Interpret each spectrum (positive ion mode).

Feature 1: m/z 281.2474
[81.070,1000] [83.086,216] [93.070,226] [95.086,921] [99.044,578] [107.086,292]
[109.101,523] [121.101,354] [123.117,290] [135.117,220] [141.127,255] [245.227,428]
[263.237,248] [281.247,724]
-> Composition C18H33O2+; not identified further. Likely class: Fatty Acyls. Observed at 617 s.
Peaks:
- 81.070 C6H9+
- 83.086 C6H11+
- 93.070 C7H9+
- 95.086 C7H11+
- 99.044 C5H7O2+
- 107.086 C8H11+
- 109.101 C8H13+
- 121.101 C9H13+
- 123.117 C9H15+
- 135.117 C10H15+
- 141.127 C9H17O+
- 245.227 C18H29+
- 263.237 C18H31O+
- 281.247 C18H33O2+ precursor

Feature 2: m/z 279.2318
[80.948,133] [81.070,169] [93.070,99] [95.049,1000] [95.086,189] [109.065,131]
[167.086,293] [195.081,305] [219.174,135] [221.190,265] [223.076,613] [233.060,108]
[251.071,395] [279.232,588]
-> Composition C18H31O2+; not identified further. Observed at 618 s.
Peaks:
- 81.070 C6H9+
- 93.070 C7H9+
- 95.049 C6H7O+
- 95.086 C7H11+
- 109.065 C7H9O+
- 219.174 C15H23O+
- 221.190 C15H25O+
- 279.232 C18H31O2+ precursor

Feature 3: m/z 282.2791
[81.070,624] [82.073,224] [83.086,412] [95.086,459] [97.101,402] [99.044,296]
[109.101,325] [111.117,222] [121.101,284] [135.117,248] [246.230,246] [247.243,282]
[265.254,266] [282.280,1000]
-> Composition C18H36NO+; not identified further. Observed at 618 s.
Peaks:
- 81.070 C6H9+
- 83.086 C6H11+
- 95.086 C7H11+
- 97.101 C7H13+
- 109.101 C8H13+
- 111.117 C8H15+
- 121.101 C9H13+
- 135.117 C10H15+
- 247.243 C18H31+
- 282.280 C18H36NO+ precursor

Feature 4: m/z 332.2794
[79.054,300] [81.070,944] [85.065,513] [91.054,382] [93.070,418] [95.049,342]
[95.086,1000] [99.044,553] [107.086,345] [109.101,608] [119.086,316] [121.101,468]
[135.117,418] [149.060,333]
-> Ion C18H38NO4+, likely [M+NH4]+ of C18H34O4; structure open. Observed at 618 s.
Peaks:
- 79.054 C6H7+
- 81.070 C6H9+
- 85.065 C5H9O+
- 91.054 C7H7+
- 93.070 C7H9+
- 95.049 C6H7O+
- 95.086 C7H11+
- 99.044 C5H7O2+
- 107.086 C8H11+
- 109.101 C8H13+
- 119.086 C9H11+
- 121.101 C9H13+
- 135.117 C10H15+

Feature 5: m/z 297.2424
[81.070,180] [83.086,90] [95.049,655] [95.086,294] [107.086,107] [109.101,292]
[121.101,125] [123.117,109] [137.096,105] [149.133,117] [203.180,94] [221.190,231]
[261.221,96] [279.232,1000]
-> Composition C18H33O3+; not identified further. Observed at 619 s.
Peaks:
- 81.070 C6H9+
- 83.086 C6H11+
- 95.049 C6H7O+
- 95.086 C7H11+
- 107.086 C8H11+
- 109.101 C8H13+
- 121.101 C9H13+
- 123.117 C9H15+
- 137.096 C9H13O+
- 149.133 C11H17+
- 203.180 C15H23+
- 221.190 C15H25O+
- 261.221 C18H29O+
- 279.232 C18H31O2+
Structure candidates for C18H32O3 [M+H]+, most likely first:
- CCCCCCCCCCC(=O)CCC(=O)CCC(C)=O (in silico) (10%)
- octadecane-3,6,9-trione, CCCCCCCCCC(=O)CCC(=O)CCC(=O)CC (3%)
- none of these (87%)

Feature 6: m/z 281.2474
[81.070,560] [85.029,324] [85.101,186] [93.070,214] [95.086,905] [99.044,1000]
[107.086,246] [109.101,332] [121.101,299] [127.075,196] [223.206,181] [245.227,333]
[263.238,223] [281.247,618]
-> Composition C18H33O2+; not identified further. Observed at 623 s.
Peaks:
- 81.070 C6H9+
- 85.029 C4H5O2+
- 85.101 C6H13+
- 93.070 C7H9+
- 95.086 C7H11+
- 99.044 C5H7O2+
- 107.086 C8H11+
- 109.101 C8H13+
- 121.101 C9H13+
- 127.075 C7H11O2+
- 223.206 C15H27O+
- 245.227 C18H29+
- 263.238 C18H31O+
- 281.247 C18H33O2+ precursor
Structure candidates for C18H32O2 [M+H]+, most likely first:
- octadec-9-ene-2,5-dione, CCCCCCCCC=CCCCC(=O)CCC(C)=O (6%)
- none of these (94%)

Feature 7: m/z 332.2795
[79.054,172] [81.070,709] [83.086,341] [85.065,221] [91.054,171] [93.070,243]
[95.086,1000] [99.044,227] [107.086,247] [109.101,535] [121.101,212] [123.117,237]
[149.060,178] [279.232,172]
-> Ion C18H38NO4+, likely [M+NH4]+ of C18H34O4; structure open. Observed at 624 s.
Peaks:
- 79.054 C6H7+
- 81.070 C6H9+
- 83.086 C6H11+
- 85.065 C5H9O+
- 91.054 C7H7+
- 93.070 C7H9+
- 95.086 C7H11+
- 99.044 C5H7O2+
- 107.086 C8H11+
- 109.101 C8H13+
- 121.101 C9H13+
- 123.117 C9H15+
- 279.232 C18H31O2+

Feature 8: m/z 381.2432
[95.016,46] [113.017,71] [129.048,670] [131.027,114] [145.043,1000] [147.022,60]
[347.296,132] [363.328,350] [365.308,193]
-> Unknown. Observed at 624 s.

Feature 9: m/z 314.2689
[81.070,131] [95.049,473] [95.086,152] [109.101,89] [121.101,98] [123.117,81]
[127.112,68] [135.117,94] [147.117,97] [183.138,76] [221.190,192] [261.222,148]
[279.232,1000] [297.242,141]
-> Composition C18H36NO3+; not identified further. Observed at 626 s.
Peaks:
- 81.070 C6H9+
- 95.049 C6H7O+
- 95.086 C7H11+
- 109.101 C8H13+
- 121.101 C9H13+
- 123.117 C9H15+
- 127.112 C8H15O+
- 135.117 C10H15+
- 147.117 C11H15+
- 183.138 C11H19O2+
- 221.190 C15H25O+
- 261.222 C18H29O+
- 279.232 C18H31O2+
- 297.242 C18H33O3+

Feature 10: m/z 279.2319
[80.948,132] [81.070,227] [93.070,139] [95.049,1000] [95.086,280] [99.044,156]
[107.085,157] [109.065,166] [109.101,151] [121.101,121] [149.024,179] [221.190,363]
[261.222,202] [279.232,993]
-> Composition C18H31O2+; not identified further. Observed at 629 s.
Peaks:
- 81.070 C6H9+
- 93.070 C7H9+
- 95.049 C6H7O+
- 95.086 C7H11+
- 99.044 C5H7O2+
- 107.085 C8H11+
- 109.065 C7H9O+
- 109.101 C8H13+
- 121.101 C9H13+
- 221.190 C15H25O+
- 261.222 C18H29O+
- 279.232 C18H31O2+ precursor

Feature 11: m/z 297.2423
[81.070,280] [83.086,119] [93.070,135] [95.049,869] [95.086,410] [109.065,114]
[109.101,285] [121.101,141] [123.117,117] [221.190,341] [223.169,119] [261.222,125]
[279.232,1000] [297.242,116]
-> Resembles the [M+H-H2O]+ spectrum of FA 18:2 (m/z 263.2369); the precursor differs by +H2O2. Ion formula C18H33O3+. Treat the relationship as a lead only. Observed at 630 s.
Peaks:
- 81.070 C6H9+
- 83.086 C6H11+
- 93.070 C7H9+
- 95.086 C7H11+
- 109.101 C8H13+
- 121.101 C9H13+
- 123.117 C9H15+
- 223.169 C14H23O2+
- 279.232 C18H31O2+
- 297.242 C18H33O3+ precursor

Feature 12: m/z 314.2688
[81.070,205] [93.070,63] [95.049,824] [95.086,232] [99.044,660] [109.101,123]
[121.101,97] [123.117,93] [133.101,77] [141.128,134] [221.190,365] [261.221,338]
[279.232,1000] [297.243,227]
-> Composition C18H36NO3+; not identified further. Observed at 633 s.
Peaks:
- 81.070 C6H9+
- 93.070 C7H9+
- 95.049 C6H7O+
- 95.086 C7H11+
- 99.044 C5H7O2+
- 109.101 C8H13+
- 121.101 C9H13+
- 123.117 C9H15+
- 133.101 C10H13+
- 141.128 C9H17O+
- 221.190 C15H25O+
- 261.221 C18H29O+
- 279.232 C18H31O2+
- 297.243 C18H33O3+

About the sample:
Instrument: Q Exactive
Sample: run type: blank
Title: Moorea2021 Diel PearlJam Recharge
Accession: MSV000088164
